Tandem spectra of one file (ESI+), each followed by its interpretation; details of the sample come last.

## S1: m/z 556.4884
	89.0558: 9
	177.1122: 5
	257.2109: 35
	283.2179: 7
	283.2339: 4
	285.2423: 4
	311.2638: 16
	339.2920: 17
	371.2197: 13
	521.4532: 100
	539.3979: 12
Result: C33H66NO5+; most likely C33H62O5 as [M+NH4]+. No structure assigned. Class: Glycerolipids. Retention 6.9 min.
Assigned peaks: 521.4532: C33H61O4+ | 339.2920: C21H39O3+ | 285.2423: C17H33O3+ | 257.2109: C15H29O3+

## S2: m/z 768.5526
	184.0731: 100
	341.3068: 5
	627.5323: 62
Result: Composition C43H79NO8P+; not identified further. Class: Glycerophospholipids. Retention 6.8 min.
Assigned peaks: 627.5323: C41H71O4+ | 341.3068: C21H41O3+ | 184.0731: C5H15NO4P+

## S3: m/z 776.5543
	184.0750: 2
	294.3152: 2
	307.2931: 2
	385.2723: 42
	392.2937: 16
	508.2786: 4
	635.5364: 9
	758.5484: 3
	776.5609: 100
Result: Composition C45H79NO7P+; not identified further. Class: Glycerophospholipids. Retention 7.2 min.
Assigned peaks: 776.5609: C45H79NO7P+ precursor | 758.5484: C45H77NO6P+ | 508.2786: C27H43NO6P+ | 294.3152: C20H40N+ | 184.0750: C12H10NO+

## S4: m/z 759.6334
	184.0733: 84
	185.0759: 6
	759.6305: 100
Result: sphingomyelin; SM 38:1;O2; C43H87N2O6P; [M+H]+. Only the total of carbons and double bonds is known. Retention 7.1 min.
Assigned peaks: 759.6305: C43H88N2O6P+ precursor | 184.0733: C5H15NO4P+

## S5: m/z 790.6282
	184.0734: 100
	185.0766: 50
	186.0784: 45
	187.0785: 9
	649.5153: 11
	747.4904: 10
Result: Level 3: PC 36:0 | C44H88NO8P | [M+H]+. Retention 6.9 min.
Assigned peaks: 649.5153: C36H74O7P+ | 184.0734: C5H15NO4P+

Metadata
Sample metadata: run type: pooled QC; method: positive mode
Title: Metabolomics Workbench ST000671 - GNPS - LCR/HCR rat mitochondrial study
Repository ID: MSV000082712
